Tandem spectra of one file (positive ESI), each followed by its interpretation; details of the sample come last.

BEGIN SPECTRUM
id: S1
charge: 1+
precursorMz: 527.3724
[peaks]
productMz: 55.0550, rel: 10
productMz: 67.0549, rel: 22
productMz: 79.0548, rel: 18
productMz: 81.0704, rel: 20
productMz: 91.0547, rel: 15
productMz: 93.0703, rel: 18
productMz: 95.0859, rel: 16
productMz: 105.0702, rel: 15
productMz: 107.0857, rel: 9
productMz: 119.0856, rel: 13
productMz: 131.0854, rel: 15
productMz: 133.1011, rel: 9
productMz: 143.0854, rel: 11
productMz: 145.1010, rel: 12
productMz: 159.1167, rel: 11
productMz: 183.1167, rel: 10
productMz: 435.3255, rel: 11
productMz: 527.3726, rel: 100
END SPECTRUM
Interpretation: Composition C33H51O5+; not identified further. Confidence 0.97. CE 27.5.
Peak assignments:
- m/z 55.0550 C4H7+
- m/z 67.0549 C5H7+
- m/z 79.0548 C6H7+
- m/z 81.0704 C6H9+
- m/z 91.0547 C7H7+
- m/z 93.0703 C7H9+
- m/z 95.0859 C7H11+
- m/z 105.0702 C8H9+
- m/z 107.0857 C8H11+
- m/z 119.0856 C9H11+
- m/z 131.0854 C10H11+
- m/z 133.1011 C10H13+
- m/z 143.0854 C11H11+
- m/z 145.1010 C11H13+
- m/z 159.1167 C12H15+
- m/z 183.1167 C14H15+
- m/z 435.3255 C30H43O2+
- m/z 527.3726 C33H51O5+ precursor

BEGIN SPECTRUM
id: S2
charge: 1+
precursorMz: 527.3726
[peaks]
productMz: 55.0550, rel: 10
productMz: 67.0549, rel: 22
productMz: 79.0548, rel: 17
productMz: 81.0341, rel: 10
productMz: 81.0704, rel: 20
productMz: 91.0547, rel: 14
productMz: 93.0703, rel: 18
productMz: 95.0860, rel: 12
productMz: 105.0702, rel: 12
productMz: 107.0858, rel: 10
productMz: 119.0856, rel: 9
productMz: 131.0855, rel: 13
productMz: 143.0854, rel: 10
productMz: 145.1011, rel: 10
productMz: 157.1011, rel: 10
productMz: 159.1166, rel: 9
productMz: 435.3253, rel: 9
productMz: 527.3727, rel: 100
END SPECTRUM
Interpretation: Composition C33H51O5+; not identified further. Confidence 0.97. CE 27.5.
Peak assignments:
- m/z 55.0550 C4H7+
- m/z 67.0549 C5H7+
- m/z 79.0548 C6H7+
- m/z 81.0341 C5H5O+
- m/z 81.0704 C6H9+
- m/z 91.0547 C7H7+
- m/z 93.0703 C7H9+
- m/z 95.0860 C7H11+
- m/z 105.0702 C8H9+
- m/z 107.0858 C8H11+
- m/z 119.0856 C9H11+
- m/z 131.0855 C10H11+
- m/z 143.0854 C11H11+
- m/z 145.1011 C11H13+
- m/z 157.1011 C12H13+
- m/z 159.1166 C12H15+
- m/z 435.3253 C30H43O2+
- m/z 527.3727 C33H51O5+ precursor

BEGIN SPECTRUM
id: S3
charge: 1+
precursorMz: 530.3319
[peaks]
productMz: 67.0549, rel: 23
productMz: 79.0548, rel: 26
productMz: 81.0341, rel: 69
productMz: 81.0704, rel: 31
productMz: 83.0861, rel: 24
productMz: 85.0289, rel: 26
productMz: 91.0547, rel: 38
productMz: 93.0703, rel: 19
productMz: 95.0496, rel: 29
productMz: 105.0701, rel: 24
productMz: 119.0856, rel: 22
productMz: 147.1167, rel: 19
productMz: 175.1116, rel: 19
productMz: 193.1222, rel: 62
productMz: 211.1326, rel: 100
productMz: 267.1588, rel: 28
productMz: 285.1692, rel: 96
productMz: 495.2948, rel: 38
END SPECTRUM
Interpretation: Likely formula C27H44O9 ([M+NH4]+, ion C27H48NO9+). Confidence 0.97. CE 27.5.
Peak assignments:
- m/z 67.0549 C5H7+
- m/z 79.0548 C6H7+
- m/z 81.0341 C5H5O+
- m/z 81.0704 C6H9+
- m/z 83.0861 C6H11+
- m/z 85.0289 C4H5O2+
- m/z 91.0547 C7H7+
- m/z 93.0703 C7H9+
- m/z 95.0496 C6H7O+
- m/z 105.0701 C8H9+
- m/z 119.0856 C9H11+
- m/z 147.1167 C11H15+
- m/z 175.1116 C12H15O+
- m/z 193.1222 C12H17O2+
- m/z 211.1326 C12H19O3+
- m/z 267.1588 C15H23O4+
- m/z 285.1692 C15H25O5+
- m/z 495.2948 C27H43O8+

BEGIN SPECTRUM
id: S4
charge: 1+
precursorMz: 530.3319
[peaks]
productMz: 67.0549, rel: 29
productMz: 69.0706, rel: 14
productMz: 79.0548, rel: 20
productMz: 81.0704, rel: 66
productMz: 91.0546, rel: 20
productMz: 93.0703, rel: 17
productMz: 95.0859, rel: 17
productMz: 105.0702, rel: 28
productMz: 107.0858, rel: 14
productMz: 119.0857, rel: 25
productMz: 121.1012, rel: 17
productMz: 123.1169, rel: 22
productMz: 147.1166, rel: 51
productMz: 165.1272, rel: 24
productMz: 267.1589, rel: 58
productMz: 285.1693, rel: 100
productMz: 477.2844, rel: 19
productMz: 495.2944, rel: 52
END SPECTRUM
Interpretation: Likely formula C27H44O9 ([M+NH4]+, ion C27H48NO9+). Confidence 0.91. CE 27.5.
Peak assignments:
- m/z 67.0549 C5H7+
- m/z 69.0706 C5H9+
- m/z 79.0548 C6H7+
- m/z 81.0704 C6H9+
- m/z 91.0546 C7H7+
- m/z 93.0703 C7H9+
- m/z 95.0859 C7H11+
- m/z 105.0702 C8H9+
- m/z 107.0858 C8H11+
- m/z 119.0857 C9H11+
- m/z 121.1012 C9H13+
- m/z 123.1169 C9H15+
- m/z 147.1166 C11H15+
- m/z 165.1272 C11H17O+
- m/z 267.1589 C15H23O4+
- m/z 285.1693 C15H25O5+
- m/z 477.2844 C27H41O7+
- m/z 495.2944 C27H43O8+

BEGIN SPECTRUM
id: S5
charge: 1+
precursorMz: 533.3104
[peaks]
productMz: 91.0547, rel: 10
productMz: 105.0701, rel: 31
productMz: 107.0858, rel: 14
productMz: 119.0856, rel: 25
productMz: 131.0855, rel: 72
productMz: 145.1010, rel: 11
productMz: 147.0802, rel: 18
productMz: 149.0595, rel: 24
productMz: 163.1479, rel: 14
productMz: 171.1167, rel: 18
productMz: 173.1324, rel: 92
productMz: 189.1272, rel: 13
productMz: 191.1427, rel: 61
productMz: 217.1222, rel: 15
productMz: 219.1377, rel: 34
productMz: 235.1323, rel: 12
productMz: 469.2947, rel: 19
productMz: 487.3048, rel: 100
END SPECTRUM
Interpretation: Composition C30H45O8+; not identified further. Confidence 0.99. CE 27.5.
Peak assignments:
- m/z 91.0547 C7H7+
- m/z 105.0701 C8H9+
- m/z 107.0858 C8H11+
- m/z 119.0856 C9H11+
- m/z 131.0855 C10H11+
- m/z 145.1010 C11H13+
- m/z 147.0802 C10H11O+
- m/z 149.0595 C9H9O2+
- m/z 163.1479 C12H19+
- m/z 171.1167 C13H15+
- m/z 173.1324 C13H17+
- m/z 189.1272 C13H17O+
- m/z 191.1427 C13H19O+
- m/z 217.1222 C14H17O2+
- m/z 219.1377 C14H19O2+
- m/z 235.1323 C14H19O3+
- m/z 469.2947 C29H41O5+
- m/z 487.3048 C29H43O6+

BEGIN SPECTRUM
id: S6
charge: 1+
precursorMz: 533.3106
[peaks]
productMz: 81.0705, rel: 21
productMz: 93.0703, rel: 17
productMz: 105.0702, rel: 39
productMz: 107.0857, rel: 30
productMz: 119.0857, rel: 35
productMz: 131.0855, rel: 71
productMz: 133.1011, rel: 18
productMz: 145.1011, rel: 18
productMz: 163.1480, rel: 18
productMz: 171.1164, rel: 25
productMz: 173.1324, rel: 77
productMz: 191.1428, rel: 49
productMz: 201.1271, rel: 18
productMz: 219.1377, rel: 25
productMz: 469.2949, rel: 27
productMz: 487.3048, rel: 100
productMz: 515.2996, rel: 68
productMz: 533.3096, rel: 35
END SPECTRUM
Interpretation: Composition C30H45O8+; not identified further. Confidence 0.99. CE 27.5.
Peak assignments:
- m/z 81.0705 C6H9+
- m/z 93.0703 C7H9+
- m/z 105.0702 C8H9+
- m/z 107.0857 C8H11+
- m/z 119.0857 C9H11+
- m/z 131.0855 C10H11+
- m/z 133.1011 C10H13+
- m/z 145.1011 C11H13+
- m/z 163.1480 C12H19+
- m/z 171.1164 C13H15+
- m/z 173.1324 C13H17+
- m/z 191.1428 C13H19O+
- m/z 201.1271 C14H17O+
- m/z 219.1377 C14H19O2+
- m/z 469.2949 C29H41O5+
- m/z 487.3048 C29H43O6+
- m/z 515.2996 C30H43O7+
- m/z 533.3096 C30H45O8+ precursor

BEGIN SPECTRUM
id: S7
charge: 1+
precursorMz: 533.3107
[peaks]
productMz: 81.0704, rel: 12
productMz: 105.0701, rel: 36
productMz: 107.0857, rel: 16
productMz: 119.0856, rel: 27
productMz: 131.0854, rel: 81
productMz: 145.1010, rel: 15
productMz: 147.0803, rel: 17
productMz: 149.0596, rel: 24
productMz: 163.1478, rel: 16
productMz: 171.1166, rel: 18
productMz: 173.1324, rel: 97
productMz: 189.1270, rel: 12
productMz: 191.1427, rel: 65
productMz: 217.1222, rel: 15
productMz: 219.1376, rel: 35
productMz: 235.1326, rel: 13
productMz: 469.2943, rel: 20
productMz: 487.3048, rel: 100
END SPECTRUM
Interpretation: Composition C30H45O8+; not identified further. Confidence 0.99. CE 27.5.
Peak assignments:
- m/z 81.0704 C6H9+
- m/z 105.0701 C8H9+
- m/z 107.0857 C8H11+
- m/z 119.0856 C9H11+
- m/z 131.0854 C10H11+
- m/z 145.1010 C11H13+
- m/z 147.0803 C10H11O+
- m/z 149.0596 C9H9O2+
- m/z 163.1478 C12H19+
- m/z 171.1166 C13H15+
- m/z 173.1324 C13H17+
- m/z 189.1270 C13H17O+
- m/z 191.1427 C13H19O+
- m/z 217.1222 C14H17O2+
- m/z 219.1376 C14H19O2+
- m/z 235.1326 C14H19O3+
- m/z 469.2943 C29H41O5+
- m/z 487.3048 C29H43O6+

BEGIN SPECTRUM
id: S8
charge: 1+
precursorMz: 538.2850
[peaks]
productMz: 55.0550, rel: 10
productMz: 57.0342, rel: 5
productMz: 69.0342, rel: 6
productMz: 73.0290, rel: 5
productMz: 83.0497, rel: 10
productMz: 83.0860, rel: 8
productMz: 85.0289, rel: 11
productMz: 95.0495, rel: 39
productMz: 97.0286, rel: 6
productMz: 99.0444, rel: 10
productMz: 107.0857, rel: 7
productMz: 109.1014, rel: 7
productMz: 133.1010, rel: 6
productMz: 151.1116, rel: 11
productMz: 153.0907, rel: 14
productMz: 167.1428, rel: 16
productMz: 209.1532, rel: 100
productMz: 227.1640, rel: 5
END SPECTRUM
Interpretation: Likely formula C24H40O12 ([M+NH4]+, ion C24H44NO12+). Confidence 0.98. CE 27.5.
Peak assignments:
- m/z 55.0550 C4H7+
- m/z 57.0342 C3H5O+
- m/z 69.0342 C4H5O+
- m/z 73.0290 C3H5O2+
- m/z 83.0497 C5H7O+
- m/z 83.0860 C6H11+
- m/z 85.0289 C4H5O2+
- m/z 95.0495 C6H7O+
- m/z 97.0286 C5H5O2+
- m/z 99.0444 C5H7O2+
- m/z 107.0857 C8H11+
- m/z 109.1014 C8H13+
- m/z 133.1010 C10H13+
- m/z 151.1116 C10H15O+
- m/z 153.0907 C9H13O2+
- m/z 167.1428 C11H19O+
- m/z 209.1532 C13H21O2+
- m/z 227.1640 C13H23O3+

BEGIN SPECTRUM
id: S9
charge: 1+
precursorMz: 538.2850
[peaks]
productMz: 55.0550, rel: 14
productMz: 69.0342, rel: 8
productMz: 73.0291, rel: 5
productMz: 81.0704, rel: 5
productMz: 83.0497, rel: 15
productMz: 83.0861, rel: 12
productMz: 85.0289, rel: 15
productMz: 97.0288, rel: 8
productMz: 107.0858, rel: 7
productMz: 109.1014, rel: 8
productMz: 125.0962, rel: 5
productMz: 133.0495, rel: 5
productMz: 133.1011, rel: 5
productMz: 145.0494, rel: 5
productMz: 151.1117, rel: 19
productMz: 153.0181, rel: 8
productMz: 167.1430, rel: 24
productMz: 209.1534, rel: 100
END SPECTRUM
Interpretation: Likely formula C24H40O12 ([M+NH4]+, ion C24H44NO12+). Confidence 0.95. CE 27.5.
Peak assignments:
- m/z 55.0550 C4H7+
- m/z 69.0342 C4H5O+
- m/z 73.0291 C3H5O2+
- m/z 81.0704 C6H9+
- m/z 83.0497 C5H7O+
- m/z 83.0861 C6H11+
- m/z 85.0289 C4H5O2+
- m/z 97.0288 C5H5O2+
- m/z 107.0858 C8H11+
- m/z 109.1014 C8H13+
- m/z 125.0962 C8H13O+
- m/z 133.0495 C5H9O4+
- m/z 133.1011 C10H13+
- m/z 145.0494 C6H9O4+
- m/z 151.1117 C10H15O+
- m/z 153.0181 C7H5O4+
- m/z 167.1430 C11H19O+
- m/z 209.1534 C13H21O2+

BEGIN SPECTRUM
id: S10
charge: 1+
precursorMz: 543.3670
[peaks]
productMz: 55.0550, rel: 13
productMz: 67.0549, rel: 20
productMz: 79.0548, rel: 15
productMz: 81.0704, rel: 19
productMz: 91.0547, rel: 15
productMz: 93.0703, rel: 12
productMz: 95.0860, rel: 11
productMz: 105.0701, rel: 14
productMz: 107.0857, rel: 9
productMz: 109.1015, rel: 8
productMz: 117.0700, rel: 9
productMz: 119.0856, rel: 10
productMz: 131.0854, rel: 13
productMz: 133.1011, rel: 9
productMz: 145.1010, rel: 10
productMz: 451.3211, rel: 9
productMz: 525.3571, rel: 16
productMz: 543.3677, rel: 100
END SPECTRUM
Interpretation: Composition C33H51O6+; not identified further. Confidence 0.98. CE 27.5.
Peak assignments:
- m/z 55.0550 C4H7+
- m/z 67.0549 C5H7+
- m/z 79.0548 C6H7+
- m/z 81.0704 C6H9+
- m/z 91.0547 C7H7+
- m/z 93.0703 C7H9+
- m/z 95.0860 C7H11+
- m/z 105.0701 C8H9+
- m/z 107.0857 C8H11+
- m/z 109.1015 C8H13+
- m/z 117.0700 C9H9+
- m/z 119.0856 C9H11+
- m/z 131.0854 C10H11+
- m/z 133.1011 C10H13+
- m/z 145.1010 C11H13+
- m/z 451.3211 C30H43O3+
- m/z 525.3571 C33H49O5+
- m/z 543.3677 C33H51O6+ precursor

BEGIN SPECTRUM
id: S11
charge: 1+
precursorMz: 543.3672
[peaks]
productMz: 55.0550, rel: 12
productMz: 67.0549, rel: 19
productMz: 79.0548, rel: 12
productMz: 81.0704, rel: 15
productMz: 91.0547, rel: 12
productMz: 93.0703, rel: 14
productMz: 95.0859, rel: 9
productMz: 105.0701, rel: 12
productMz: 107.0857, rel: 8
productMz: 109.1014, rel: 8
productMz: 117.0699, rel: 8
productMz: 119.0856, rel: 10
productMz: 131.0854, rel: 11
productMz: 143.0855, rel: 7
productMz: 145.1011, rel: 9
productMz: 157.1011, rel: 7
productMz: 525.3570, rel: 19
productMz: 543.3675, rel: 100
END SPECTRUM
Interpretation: Composition C33H51O6+; not identified further. Confidence 0.98. CE 27.5.
Peak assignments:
- m/z 55.0550 C4H7+
- m/z 67.0549 C5H7+
- m/z 79.0548 C6H7+
- m/z 81.0704 C6H9+
- m/z 91.0547 C7H7+
- m/z 93.0703 C7H9+
- m/z 95.0859 C7H11+
- m/z 105.0701 C8H9+
- m/z 107.0857 C8H11+
- m/z 109.1014 C8H13+
- m/z 117.0699 C9H9+
- m/z 119.0856 C9H11+
- m/z 131.0854 C10H11+
- m/z 143.0855 C11H11+
- m/z 145.1011 C11H13+
- m/z 157.1011 C12H13+
- m/z 525.3570 C33H49O5+
- m/z 543.3675 C33H51O6+ precursor

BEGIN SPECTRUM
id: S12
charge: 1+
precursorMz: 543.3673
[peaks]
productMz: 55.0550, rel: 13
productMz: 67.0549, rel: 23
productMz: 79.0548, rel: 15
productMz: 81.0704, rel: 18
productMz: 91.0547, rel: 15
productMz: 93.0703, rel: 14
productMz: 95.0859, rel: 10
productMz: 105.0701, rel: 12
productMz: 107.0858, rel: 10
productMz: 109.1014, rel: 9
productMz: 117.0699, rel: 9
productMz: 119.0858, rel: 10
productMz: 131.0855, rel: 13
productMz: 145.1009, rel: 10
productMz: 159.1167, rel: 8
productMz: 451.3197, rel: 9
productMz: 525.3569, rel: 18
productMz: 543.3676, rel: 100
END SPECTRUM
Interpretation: Composition C33H51O6+; not identified further. Confidence 0.98. CE 27.5.
Peak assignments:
- m/z 55.0550 C4H7+
- m/z 67.0549 C5H7+
- m/z 79.0548 C6H7+
- m/z 81.0704 C6H9+
- m/z 91.0547 C7H7+
- m/z 93.0703 C7H9+
- m/z 95.0859 C7H11+
- m/z 105.0701 C8H9+
- m/z 107.0858 C8H11+
- m/z 109.1014 C8H13+
- m/z 117.0699 C9H9+
- m/z 119.0858 C9H11+
- m/z 131.0855 C10H11+
- m/z 145.1009 C11H13+
- m/z 159.1167 C12H15+
- m/z 451.3197 C30H43O3+
- m/z 525.3569 C33H49O5+
- m/z 543.3676 C33H51O6+ precursor

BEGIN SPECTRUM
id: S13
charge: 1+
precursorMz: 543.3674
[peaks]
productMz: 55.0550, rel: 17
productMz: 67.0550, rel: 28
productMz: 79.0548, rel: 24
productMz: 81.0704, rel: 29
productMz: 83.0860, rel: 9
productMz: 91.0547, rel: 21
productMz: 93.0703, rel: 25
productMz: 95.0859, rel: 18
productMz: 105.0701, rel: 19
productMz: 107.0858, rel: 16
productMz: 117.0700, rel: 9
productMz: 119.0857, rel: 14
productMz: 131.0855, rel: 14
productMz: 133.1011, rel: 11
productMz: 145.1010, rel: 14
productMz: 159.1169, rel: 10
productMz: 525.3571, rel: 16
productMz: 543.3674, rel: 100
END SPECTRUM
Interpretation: Composition C33H51O6+; not identified further. Confidence 0.98. CE 27.5.
Peak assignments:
- m/z 55.0550 C4H7+
- m/z 67.0550 C5H7+
- m/z 79.0548 C6H7+
- m/z 81.0704 C6H9+
- m/z 83.0860 C6H11+
- m/z 91.0547 C7H7+
- m/z 93.0703 C7H9+
- m/z 95.0859 C7H11+
- m/z 105.0701 C8H9+
- m/z 107.0858 C8H11+
- m/z 117.0700 C9H9+
- m/z 119.0857 C9H11+
- m/z 131.0855 C10H11+
- m/z 133.1011 C10H13+
- m/z 145.1010 C11H13+
- m/z 159.1169 C12H15+
- m/z 525.3571 C33H49O5+
- m/z 543.3674 C33H51O6+ precursor

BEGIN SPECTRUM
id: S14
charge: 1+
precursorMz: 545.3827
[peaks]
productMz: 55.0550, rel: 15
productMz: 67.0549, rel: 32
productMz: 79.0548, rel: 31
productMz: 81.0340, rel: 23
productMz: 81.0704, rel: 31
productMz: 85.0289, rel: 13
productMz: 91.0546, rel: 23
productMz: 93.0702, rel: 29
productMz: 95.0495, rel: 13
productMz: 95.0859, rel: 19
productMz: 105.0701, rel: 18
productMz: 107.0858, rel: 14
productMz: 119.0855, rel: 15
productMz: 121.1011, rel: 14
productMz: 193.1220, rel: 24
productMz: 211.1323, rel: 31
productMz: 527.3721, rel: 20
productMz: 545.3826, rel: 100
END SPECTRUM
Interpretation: Composition C33H53O6+; not identified further. Confidence 0.94. CE 27.5.
Peak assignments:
- m/z 55.0550 C4H7+
- m/z 67.0549 C5H7+
- m/z 79.0548 C6H7+
- m/z 81.0340 C5H5O+
- m/z 81.0704 C6H9+
- m/z 85.0289 C4H5O2+
- m/z 91.0546 C7H7+
- m/z 93.0702 C7H9+
- m/z 95.0495 C6H7O+
- m/z 95.0859 C7H11+
- m/z 105.0701 C8H9+
- m/z 107.0858 C8H11+
- m/z 119.0855 C9H11+
- m/z 121.1011 C9H13+
- m/z 193.1220 C12H17O2+
- m/z 211.1323 C12H19O3+
- m/z 527.3721 C33H51O5+
- m/z 545.3826 C33H53O6+ precursor

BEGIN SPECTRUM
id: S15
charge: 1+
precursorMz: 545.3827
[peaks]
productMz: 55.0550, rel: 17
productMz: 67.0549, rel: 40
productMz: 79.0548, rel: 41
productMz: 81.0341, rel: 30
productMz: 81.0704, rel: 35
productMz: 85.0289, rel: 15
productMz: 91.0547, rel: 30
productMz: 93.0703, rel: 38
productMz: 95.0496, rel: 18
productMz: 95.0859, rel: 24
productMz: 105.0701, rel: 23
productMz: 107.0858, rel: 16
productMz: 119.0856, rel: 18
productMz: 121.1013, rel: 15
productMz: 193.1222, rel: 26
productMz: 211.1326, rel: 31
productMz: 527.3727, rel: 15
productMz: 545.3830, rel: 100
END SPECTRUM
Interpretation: Composition C33H53O6+; not identified further. Confidence 0.94. CE 27.5.
Peak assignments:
- m/z 55.0550 C4H7+
- m/z 67.0549 C5H7+
- m/z 79.0548 C6H7+
- m/z 81.0341 C5H5O+
- m/z 81.0704 C6H9+
- m/z 85.0289 C4H5O2+
- m/z 91.0547 C7H7+
- m/z 93.0703 C7H9+
- m/z 95.0496 C6H7O+
- m/z 95.0859 C7H11+
- m/z 105.0701 C8H9+
- m/z 107.0858 C8H11+
- m/z 119.0856 C9H11+
- m/z 121.1013 C9H13+
- m/z 193.1222 C12H17O2+
- m/z 211.1326 C12H19O3+
- m/z 527.3727 C33H51O5+
- m/z 545.3830 C33H53O6+ precursor

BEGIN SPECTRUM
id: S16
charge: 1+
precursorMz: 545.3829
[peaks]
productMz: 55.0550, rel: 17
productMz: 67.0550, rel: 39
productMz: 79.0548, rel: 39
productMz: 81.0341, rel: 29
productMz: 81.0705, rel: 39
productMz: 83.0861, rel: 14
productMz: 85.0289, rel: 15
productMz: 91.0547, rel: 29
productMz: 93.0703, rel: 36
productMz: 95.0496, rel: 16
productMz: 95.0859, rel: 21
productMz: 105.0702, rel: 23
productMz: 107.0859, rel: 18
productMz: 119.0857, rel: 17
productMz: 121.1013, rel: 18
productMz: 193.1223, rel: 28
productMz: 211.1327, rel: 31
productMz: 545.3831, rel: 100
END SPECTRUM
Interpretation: Composition C33H53O6+; not identified further. Confidence 0.94. CE 27.5.
Peak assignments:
- m/z 55.0550 C4H7+
- m/z 67.0550 C5H7+
- m/z 79.0548 C6H7+
- m/z 81.0341 C5H5O+
- m/z 81.0705 C6H9+
- m/z 83.0861 C6H11+
- m/z 85.0289 C4H5O2+
- m/z 91.0547 C7H7+
- m/z 93.0703 C7H9+
- m/z 95.0496 C6H7O+
- m/z 95.0859 C7H11+
- m/z 105.0702 C8H9+
- m/z 107.0859 C8H11+
- m/z 119.0857 C9H11+
- m/z 121.1013 C9H13+
- m/z 193.1223 C12H17O2+
- m/z 211.1327 C12H19O3+
- m/z 545.3831 C33H53O6+ precursor

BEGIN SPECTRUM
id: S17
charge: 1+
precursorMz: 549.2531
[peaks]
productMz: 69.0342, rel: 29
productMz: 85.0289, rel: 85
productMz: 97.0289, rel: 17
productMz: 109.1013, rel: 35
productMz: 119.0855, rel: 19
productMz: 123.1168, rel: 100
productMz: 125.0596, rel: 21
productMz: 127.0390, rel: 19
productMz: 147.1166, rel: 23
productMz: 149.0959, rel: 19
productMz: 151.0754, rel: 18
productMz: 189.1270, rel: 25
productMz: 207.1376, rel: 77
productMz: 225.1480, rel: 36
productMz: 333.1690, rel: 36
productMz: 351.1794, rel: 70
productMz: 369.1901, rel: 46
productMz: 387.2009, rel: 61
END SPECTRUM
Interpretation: Composition C25H41O13+; not identified further. Confidence 1.00. CE 27.5.
Peak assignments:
- m/z 69.0342 C4H5O+
- m/z 85.0289 C4H5O2+
- m/z 97.0289 C5H5O2+
- m/z 109.1013 C8H13+
- m/z 119.0855 C9H11+
- m/z 123.1168 C9H15+
- m/z 125.0596 C7H9O2+
- m/z 127.0390 C6H7O3+
- m/z 147.1166 C11H15+
- m/z 149.0959 C10H13O+
- m/z 151.0754 C9H11O2+
- m/z 189.1270 C13H17O+
- m/z 207.1376 C13H19O2+
- m/z 225.1480 C13H21O3+
- m/z 351.1794 C19H27O6+
- m/z 369.1901 C19H29O7+
- m/z 387.2009 C19H31O8+

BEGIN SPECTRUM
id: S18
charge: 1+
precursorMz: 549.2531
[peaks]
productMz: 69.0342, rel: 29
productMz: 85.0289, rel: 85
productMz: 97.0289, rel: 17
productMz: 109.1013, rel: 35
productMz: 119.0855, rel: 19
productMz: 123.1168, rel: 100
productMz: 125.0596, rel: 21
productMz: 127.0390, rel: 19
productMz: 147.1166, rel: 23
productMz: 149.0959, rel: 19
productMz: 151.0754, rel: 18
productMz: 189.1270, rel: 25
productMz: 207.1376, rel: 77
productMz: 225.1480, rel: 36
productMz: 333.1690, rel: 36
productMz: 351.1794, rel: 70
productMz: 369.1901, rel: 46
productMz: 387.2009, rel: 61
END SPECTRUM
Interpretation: Composition C25H41O13+; not identified further. Confidence 1.00. CE 27.5.
Peak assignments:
- m/z 69.0342 C4H5O+
- m/z 85.0289 C4H5O2+
- m/z 97.0289 C5H5O2+
- m/z 109.1013 C8H13+
- m/z 119.0855 C9H11+
- m/z 123.1168 C9H15+
- m/z 125.0596 C7H9O2+
- m/z 127.0390 C6H7O3+
- m/z 147.1166 C11H15+
- m/z 149.0959 C10H13O+
- m/z 151.0754 C9H11O2+
- m/z 189.1270 C13H17O+
- m/z 207.1376 C13H19O2+
- m/z 225.1480 C13H21O3+
- m/z 351.1794 C19H27O6+
- m/z 369.1901 C19H29O7+
- m/z 387.2009 C19H31O8+

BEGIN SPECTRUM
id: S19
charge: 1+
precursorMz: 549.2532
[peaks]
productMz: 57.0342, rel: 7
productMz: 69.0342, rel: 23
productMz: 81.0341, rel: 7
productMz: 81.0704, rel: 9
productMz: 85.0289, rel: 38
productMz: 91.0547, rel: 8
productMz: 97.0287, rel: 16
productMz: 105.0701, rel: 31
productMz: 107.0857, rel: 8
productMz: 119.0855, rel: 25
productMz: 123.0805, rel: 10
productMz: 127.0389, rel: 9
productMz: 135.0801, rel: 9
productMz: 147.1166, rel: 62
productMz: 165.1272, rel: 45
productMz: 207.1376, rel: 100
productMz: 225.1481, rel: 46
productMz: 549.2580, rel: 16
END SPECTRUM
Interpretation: Composition C25H41O13+; not identified further. Confidence 1.00. CE 27.5.
Peak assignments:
- m/z 57.0342 C3H5O+
- m/z 69.0342 C4H5O+
- m/z 81.0341 C5H5O+
- m/z 81.0704 C6H9+
- m/z 85.0289 C4H5O2+
- m/z 91.0547 C7H7+
- m/z 97.0287 C5H5O2+
- m/z 105.0701 C8H9+
- m/z 107.0857 C8H11+
- m/z 119.0855 C9H11+
- m/z 123.0805 C8H11O+
- m/z 127.0389 C6H7O3+
- m/z 135.0801 C9H11O+
- m/z 147.1166 C11H15+
- m/z 165.1272 C11H17O+
- m/z 207.1376 C13H19O2+
- m/z 225.1481 C13H21O3+
- m/z 549.2580 C25H41O13+ precursor

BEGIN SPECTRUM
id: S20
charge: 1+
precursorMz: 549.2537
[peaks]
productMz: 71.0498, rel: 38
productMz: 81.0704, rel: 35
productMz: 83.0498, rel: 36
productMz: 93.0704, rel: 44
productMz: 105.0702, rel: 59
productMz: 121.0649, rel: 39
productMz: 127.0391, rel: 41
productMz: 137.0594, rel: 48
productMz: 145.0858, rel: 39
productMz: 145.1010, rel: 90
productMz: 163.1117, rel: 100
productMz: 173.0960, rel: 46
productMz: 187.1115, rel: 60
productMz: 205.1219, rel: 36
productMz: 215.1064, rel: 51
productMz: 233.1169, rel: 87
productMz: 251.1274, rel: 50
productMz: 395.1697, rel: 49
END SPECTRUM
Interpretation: Likely formula C25H40O13 ([M+H]+, ion C25H41O13+). Confidence 0.93. CE 27.5.
Peak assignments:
- m/z 71.0498 C4H7O+
- m/z 81.0704 C6H9+
- m/z 83.0498 C5H7O+
- m/z 93.0704 C7H9+
- m/z 105.0702 C8H9+
- m/z 121.0649 C8H9O+
- m/z 127.0391 C6H7O3+
- m/z 137.0594 C8H9O2+
- m/z 145.0858 C7H13O3+
- m/z 145.1010 C11H13+
- m/z 163.1117 C11H15O+
- m/z 173.0960 C12H13O+
- m/z 187.1115 C13H15O+
- m/z 205.1219 C13H17O2+
- m/z 215.1064 C14H15O2+
- m/z 233.1169 C14H17O3+
- m/z 251.1274 C14H19O4+

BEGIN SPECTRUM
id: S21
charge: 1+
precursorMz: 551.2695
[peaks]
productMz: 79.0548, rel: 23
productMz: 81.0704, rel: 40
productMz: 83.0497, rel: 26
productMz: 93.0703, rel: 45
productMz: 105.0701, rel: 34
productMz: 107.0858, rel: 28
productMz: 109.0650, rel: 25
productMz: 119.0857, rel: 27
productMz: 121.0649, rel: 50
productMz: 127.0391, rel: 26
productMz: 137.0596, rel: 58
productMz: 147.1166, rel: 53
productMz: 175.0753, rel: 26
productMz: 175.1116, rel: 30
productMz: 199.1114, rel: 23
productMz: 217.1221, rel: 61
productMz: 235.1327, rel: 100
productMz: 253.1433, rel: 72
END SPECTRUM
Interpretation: Composition C25H43O13+; not identified further. Confidence 0.94. CE 27.5.
Peak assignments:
- m/z 79.0548 C6H7+
- m/z 81.0704 C6H9+
- m/z 83.0497 C5H7O+
- m/z 93.0703 C7H9+
- m/z 105.0701 C8H9+
- m/z 107.0858 C8H11+
- m/z 109.0650 C7H9O+
- m/z 119.0857 C9H11+
- m/z 121.0649 C8H9O+
- m/z 127.0391 C6H7O3+
- m/z 137.0596 C8H9O2+
- m/z 147.1166 C11H15+
- m/z 175.0753 C11H11O2+
- m/z 175.1116 C12H15O+
- m/z 199.1114 C14H15O+
- m/z 217.1221 C14H17O2+
- m/z 235.1327 C14H19O3+
- m/z 253.1433 C14H21O4+

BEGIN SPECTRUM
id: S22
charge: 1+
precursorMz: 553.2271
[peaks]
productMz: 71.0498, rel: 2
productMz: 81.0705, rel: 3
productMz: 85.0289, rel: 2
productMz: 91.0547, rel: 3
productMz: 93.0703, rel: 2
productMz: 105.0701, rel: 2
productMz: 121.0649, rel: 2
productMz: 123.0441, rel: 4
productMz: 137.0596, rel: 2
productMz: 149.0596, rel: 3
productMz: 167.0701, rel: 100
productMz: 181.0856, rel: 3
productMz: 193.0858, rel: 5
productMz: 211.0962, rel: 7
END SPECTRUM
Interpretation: Composition C27H37O12+; not identified further. Confidence 0.98. CE 27.5.
Peak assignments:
- m/z 167.0701 C9H11O3+
- m/z 193.0858 C11H13O3+
- m/z 211.0962 C11H15O4+
Possible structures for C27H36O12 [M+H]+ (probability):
- 9% COc1cc(C2Oc3cc(CCCOC4OC(C)C(O)C(O)C4O)cc(OC)c3OC2CO)cc(OC)c1O
- 4% COc1cc(CC(CO)Oc2c(OC)cc(C=CCO)cc2OC2OC(C)C(O)C(O)C2O)cc(OC)c1O (in silico)
- 87% other

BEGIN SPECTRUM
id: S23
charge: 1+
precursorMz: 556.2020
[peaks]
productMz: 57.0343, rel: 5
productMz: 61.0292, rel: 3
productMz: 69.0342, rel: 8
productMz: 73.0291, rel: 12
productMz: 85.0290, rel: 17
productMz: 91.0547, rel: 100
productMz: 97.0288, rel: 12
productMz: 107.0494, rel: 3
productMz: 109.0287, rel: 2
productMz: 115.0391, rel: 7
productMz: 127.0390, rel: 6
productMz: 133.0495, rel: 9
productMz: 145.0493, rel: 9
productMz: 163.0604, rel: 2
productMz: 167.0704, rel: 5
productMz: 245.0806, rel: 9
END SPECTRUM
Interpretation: Likely formula C25H30O13 ([M+NH4]+, ion C25H34NO13+). Confidence 0.99. CE 27.5.
Peak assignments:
- m/z 57.0343 C3H5O+
- m/z 69.0342 C4H5O+
- m/z 73.0291 C3H5O2+
- m/z 85.0290 C4H5O2+
- m/z 91.0547 C7H7+
- m/z 97.0288 C5H5O2+
- m/z 115.0391 C5H7O3+
- m/z 127.0390 C6H7O3+
- m/z 133.0495 C5H9O4+
- m/z 145.0493 C6H9O4+
- m/z 167.0704 C9H11O3+
- m/z 245.0806 C14H13O4+
Possible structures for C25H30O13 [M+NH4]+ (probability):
- 8% O=C(OCc1ccccc1)c1cc(O)ccc1OC1OC(COC2OCC(O)C(O)C2O)C(O)C(O)C1O (in silico)
- 5% O=C(OCc1ccccc1)c1c(O)cccc1OC1OC(COC2OCC(O)C(O)C2O)C(O)C(O)C1O (in silico)
- 4% O=C(OCc1ccccc1)c1ccc(OC2OC(COC3OCC(O)C(O)C3O)C(O)C(O)C2O)cc1O
- 83% other

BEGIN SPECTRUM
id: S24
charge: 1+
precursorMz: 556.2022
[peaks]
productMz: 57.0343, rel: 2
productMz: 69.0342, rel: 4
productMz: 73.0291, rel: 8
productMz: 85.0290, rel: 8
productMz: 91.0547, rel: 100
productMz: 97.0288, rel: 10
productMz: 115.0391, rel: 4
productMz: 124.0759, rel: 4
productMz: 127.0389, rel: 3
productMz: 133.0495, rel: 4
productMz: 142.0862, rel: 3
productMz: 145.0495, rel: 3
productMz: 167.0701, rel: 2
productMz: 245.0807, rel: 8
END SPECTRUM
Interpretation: Likely formula C25H30O13 ([M+NH4]+, ion C25H34NO13+). Confidence 0.99. CE 27.5.
Peak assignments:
- m/z 73.0291 C3H5O2+
- m/z 85.0290 C4H5O2+
- m/z 91.0547 C7H7+
- m/z 97.0288 C5H5O2+
- m/z 245.0807 C14H13O4+
Possible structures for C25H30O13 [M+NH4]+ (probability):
- 8% O=C(OCc1ccccc1)c1cc(O)ccc1OC1OC(COC2OCC(O)C(O)C2O)C(O)C(O)C1O (in silico)
- 5% O=C(OCc1ccccc1)c1c(O)cccc1OC1OC(COC2OCC(O)C(O)C2O)C(O)C(O)C1O (in silico)
- 4% O=C(OCc1ccccc1)c1ccc(OC2OC(COC3OCC(O)C(O)C3O)C(O)C(O)C2O)cc1O
- 83% other

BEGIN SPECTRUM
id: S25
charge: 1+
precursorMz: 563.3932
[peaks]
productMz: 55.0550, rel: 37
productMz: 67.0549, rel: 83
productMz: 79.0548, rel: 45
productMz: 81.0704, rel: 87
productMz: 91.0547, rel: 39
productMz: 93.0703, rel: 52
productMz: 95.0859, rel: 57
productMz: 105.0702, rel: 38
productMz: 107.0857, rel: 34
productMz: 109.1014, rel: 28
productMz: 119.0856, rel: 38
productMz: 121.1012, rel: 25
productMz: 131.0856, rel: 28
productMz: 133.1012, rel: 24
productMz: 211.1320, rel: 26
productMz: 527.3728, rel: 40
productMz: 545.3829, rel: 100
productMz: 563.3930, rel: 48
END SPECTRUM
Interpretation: Composition C33H55O7+; not identified further. Confidence 0.96. CE 27.5.
Peak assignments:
- m/z 55.0550 C4H7+
- m/z 67.0549 C5H7+
- m/z 79.0548 C6H7+
- m/z 81.0704 C6H9+
- m/z 91.0547 C7H7+
- m/z 93.0703 C7H9+
- m/z 95.0859 C7H11+
- m/z 105.0702 C8H9+
- m/z 107.0857 C8H11+
- m/z 109.1014 C8H13+
- m/z 119.0856 C9H11+
- m/z 121.1012 C9H13+
- m/z 131.0856 C10H11+
- m/z 133.1012 C10H13+
- m/z 527.3728 C33H51O5+
- m/z 545.3829 C33H53O6+
- m/z 563.3930 C33H55O7+ precursor

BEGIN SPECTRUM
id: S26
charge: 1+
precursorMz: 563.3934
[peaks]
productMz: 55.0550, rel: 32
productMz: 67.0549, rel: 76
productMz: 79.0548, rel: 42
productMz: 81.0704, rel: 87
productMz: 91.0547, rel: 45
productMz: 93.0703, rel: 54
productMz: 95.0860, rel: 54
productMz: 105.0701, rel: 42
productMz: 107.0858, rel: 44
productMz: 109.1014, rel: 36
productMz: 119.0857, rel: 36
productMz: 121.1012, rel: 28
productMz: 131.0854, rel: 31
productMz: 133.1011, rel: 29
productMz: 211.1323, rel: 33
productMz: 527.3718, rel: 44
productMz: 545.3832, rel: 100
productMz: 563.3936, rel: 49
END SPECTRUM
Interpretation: Composition C33H55O7+; not identified further. Confidence 0.96. CE 27.5.
Peak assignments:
- m/z 55.0550 C4H7+
- m/z 67.0549 C5H7+
- m/z 79.0548 C6H7+
- m/z 81.0704 C6H9+
- m/z 91.0547 C7H7+
- m/z 93.0703 C7H9+
- m/z 95.0860 C7H11+
- m/z 105.0701 C8H9+
- m/z 107.0858 C8H11+
- m/z 109.1014 C8H13+
- m/z 119.0857 C9H11+
- m/z 121.1012 C9H13+
- m/z 131.0854 C10H11+
- m/z 133.1011 C10H13+
- m/z 211.1323 C12H19O3+
- m/z 545.3832 C33H53O6+
- m/z 563.3936 C33H55O7+ precursor

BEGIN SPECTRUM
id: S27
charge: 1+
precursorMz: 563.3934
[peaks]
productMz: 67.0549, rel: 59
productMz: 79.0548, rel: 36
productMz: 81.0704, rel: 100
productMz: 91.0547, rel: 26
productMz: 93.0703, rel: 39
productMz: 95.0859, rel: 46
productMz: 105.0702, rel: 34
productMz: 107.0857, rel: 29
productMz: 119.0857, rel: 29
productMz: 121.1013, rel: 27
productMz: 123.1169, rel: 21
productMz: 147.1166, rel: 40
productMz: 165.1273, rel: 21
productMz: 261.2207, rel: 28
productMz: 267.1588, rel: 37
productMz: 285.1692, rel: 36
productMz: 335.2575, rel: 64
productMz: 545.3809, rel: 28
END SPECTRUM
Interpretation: Composition C33H55O7+; not identified further. Confidence 0.98. CE 27.5.
Peak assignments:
- m/z 67.0549 C5H7+
- m/z 79.0548 C6H7+
- m/z 81.0704 C6H9+
- m/z 91.0547 C7H7+
- m/z 93.0703 C7H9+
- m/z 95.0859 C7H11+
- m/z 105.0702 C8H9+
- m/z 107.0857 C8H11+
- m/z 119.0857 C9H11+
- m/z 121.1013 C9H13+
- m/z 123.1169 C9H15+
- m/z 147.1166 C11H15+
- m/z 165.1273 C11H17O+
- m/z 261.2207 C18H29O+
- m/z 267.1588 C15H23O4+
- m/z 285.1692 C15H25O5+
- m/z 335.2575 C21H35O3+

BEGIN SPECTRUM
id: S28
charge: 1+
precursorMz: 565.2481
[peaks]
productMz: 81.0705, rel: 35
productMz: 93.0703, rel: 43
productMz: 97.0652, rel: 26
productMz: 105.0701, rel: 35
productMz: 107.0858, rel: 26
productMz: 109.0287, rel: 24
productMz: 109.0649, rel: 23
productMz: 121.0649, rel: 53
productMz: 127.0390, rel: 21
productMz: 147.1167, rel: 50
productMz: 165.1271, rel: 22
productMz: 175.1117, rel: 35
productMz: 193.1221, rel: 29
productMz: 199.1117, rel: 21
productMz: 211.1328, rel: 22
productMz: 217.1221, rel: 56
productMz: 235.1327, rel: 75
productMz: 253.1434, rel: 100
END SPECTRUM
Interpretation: Ion formula probably C25H41O14+. Confidence 0.83. CE 27.5.
Peak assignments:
- m/z 81.0705 C6H9+
- m/z 93.0703 C7H9+
- m/z 97.0652 C6H9O+
- m/z 105.0701 C8H9+
- m/z 107.0858 C8H11+
- m/z 109.0287 C6H5O2+
- m/z 109.0649 C7H9O+
- m/z 121.0649 C8H9O+
- m/z 127.0390 C6H7O3+
- m/z 147.1167 C11H15+
- m/z 165.1271 C11H17O+
- m/z 175.1117 C12H15O+
- m/z 193.1221 C12H17O2+
- m/z 199.1117 C14H15O+
- m/z 211.1328 C12H19O3+
- m/z 217.1221 C14H17O2+
- m/z 235.1327 C14H19O3+
- m/z 253.1434 C14H21O4+

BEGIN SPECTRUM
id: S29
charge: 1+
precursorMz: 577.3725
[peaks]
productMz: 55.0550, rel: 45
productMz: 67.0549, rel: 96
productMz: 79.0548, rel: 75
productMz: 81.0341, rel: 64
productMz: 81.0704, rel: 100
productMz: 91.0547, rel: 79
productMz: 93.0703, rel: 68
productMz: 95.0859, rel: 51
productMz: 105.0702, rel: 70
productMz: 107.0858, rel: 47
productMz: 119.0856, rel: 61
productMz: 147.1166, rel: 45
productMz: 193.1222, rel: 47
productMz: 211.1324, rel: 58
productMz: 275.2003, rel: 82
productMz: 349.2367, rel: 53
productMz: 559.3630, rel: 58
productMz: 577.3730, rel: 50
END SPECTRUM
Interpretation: Composition C33H53O8+; not identified further. Confidence 0.96. CE 27.5.
Peak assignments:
- m/z 55.0550 C4H7+
- m/z 67.0549 C5H7+
- m/z 79.0548 C6H7+
- m/z 81.0341 C5H5O+
- m/z 81.0704 C6H9+
- m/z 91.0547 C7H7+
- m/z 93.0703 C7H9+
- m/z 95.0859 C7H11+
- m/z 105.0702 C8H9+
- m/z 107.0858 C8H11+
- m/z 119.0856 C9H11+
- m/z 147.1166 C11H15+
- m/z 193.1222 C12H17O2+
- m/z 211.1324 C12H19O3+
- m/z 275.2003 C18H27O2+
- m/z 349.2367 C21H33O4+
- m/z 559.3630 C33H51O7+
- m/z 577.3730 C33H53O8+ precursor

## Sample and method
Organism listed for the study: Quercus aliena var. acutiserrata
Mass spectrometer: Q Exactive
Study: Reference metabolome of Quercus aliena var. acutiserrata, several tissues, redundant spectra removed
